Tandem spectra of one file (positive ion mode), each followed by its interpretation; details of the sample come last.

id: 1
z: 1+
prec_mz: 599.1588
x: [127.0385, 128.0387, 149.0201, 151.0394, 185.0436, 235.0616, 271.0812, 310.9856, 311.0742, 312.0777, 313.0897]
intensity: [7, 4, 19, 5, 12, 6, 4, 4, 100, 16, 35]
ann: ["C6H7O3+", null, "C6H6NaO3+", "C8H7O3+", "C8H9O5+", null, null, "C6H8NaO13+", "C12H16NaO8+", null, "C12H18NaO8+"]
ID: Composition C24H32NaO16+; not identified further. Elutes at 0.6 min.

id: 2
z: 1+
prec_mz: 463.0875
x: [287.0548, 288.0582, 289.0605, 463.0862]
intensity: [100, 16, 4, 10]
ann: ["C15H11O6+ (loss of C6H8O6)", null, null, "C21H19O12+ precursor"]
ID: Composition C21H19O12+; not identified further. Class: Flavonoids. Elutes at 4.2 min.
Possible structures (probability): O=C(O)C1OC(Oc2cc3c(O)cc(O)cc3[o+]c2-c2ccc(O)c(O)c2)C(O)C(O)C1O as [M]+: 9% | O=C(O)C1OC(Oc2cc(O)c3cc(O)c(-c4ccc(O)c(O)c4)[o+]c3c2)C(O)C(O)C1O as [M]+: 5% | Luteolin 7-glucuronide, O=C(O)C1OC(Oc2cc(O)c3c(=O)cc(-c4ccc(O)c(O)c4)oc3c2)C(O)C(O)C1O as [M+H]+: 4% | other: 82%

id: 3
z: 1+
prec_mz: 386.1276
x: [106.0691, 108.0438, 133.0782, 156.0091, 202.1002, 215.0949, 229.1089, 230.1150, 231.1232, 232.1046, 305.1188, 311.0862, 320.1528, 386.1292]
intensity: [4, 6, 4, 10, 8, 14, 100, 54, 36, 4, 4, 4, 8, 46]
ann: ["C4H12NS+", "C6H6NO+", null, null, null, "C13H13NO2+•", "C12H13N4O+ (loss of C6H7NO2S)", "C12H14N4O+•", "C12H15N4O+ (loss of C6H5NO2S)", null, null, null, null, "C18H20N5O3S+ precursor"]
ID: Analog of Sulfapyrazole (Cc1cc(NS(=O)(=O)c2ccc(N)cc2)n(-c2ccccc2)n1); mass difference +57.0215, +C2H3NO. Formula C18H19N5O3S, [M+H]+. Treat the relationship as a lead only. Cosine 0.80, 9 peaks. Elutes at 5.9 min.

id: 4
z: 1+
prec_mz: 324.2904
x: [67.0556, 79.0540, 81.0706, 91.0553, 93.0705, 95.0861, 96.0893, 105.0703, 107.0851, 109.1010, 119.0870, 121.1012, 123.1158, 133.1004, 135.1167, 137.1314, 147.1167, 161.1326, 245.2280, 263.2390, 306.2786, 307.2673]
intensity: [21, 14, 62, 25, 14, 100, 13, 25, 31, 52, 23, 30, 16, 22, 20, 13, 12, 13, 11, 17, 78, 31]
ann: [null, "C6H7+", "C6H9+", null, "C7H9+", "C7H11+", null, "C8H9+", "C8H11+", "C8H13+", null, "C9H13+", "C9H15+", "C10H13+ (loss of C10H25NO2)", "C10H15+ (loss of C10H23NO2)", null, "C11H15+ (loss of C9H23NO2)", "C12H17+ (loss of C8H21NO2)", null, null, "C20H36NO+ (loss of H2O)", null]
ID: Composition C20H38NO2+; not identified further. Elutes at 7.7 min.

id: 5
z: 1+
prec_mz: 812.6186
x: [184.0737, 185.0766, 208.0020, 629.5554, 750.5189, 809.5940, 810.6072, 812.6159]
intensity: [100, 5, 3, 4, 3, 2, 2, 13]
ann: ["C5H15NO4P+", null, null, null, null, null, null, "C46H87NO8P+ precursor"]
ID: Lipid: PC 38:3 (C46H86NO8P, [M+H]+). Elutes at 8.8 min.

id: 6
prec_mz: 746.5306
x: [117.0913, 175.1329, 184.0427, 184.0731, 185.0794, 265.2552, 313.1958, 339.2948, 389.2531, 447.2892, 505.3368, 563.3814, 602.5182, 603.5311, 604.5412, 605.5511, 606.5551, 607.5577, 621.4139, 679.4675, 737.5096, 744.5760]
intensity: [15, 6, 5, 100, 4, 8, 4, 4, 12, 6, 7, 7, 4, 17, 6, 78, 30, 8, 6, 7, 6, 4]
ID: No annotation. Elutes at 9.9 min.

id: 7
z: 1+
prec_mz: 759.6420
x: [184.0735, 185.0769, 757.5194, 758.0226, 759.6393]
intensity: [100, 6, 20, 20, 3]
ann: ["C5H15NO4P+", null, null, null, "C43H88N2O6P+ precursor"]
ID: Fragments are those of a sphingomyelin. Mass fits SM 38:1;O2, C43H87N2O6P, as [M+H]+. Elutes at 9.9 min.

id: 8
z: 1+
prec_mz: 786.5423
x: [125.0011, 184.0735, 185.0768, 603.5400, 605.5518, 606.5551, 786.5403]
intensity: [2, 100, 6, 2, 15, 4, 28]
ann: [null, null, null, null, "C39H73O4+ (loss of C5H5NNaO3P)", null, "C44H78NNaO7P+ precursor"]
ID: Composition C44H78NNaO7P+; not identified further. Class: Glycerophospholipids. This ion alone may not settle the call. Elutes at 10.2 min.

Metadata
Source given for the study: food metagenome
Instrument: maXis
Setting: solid material, frozen
Material: Crackers_wheat
Method: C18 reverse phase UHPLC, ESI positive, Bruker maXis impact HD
Extract: ethanol-water (19:1)
Food category: food_source_plant
Project: GFOP - Food - Beverage - Data set 1
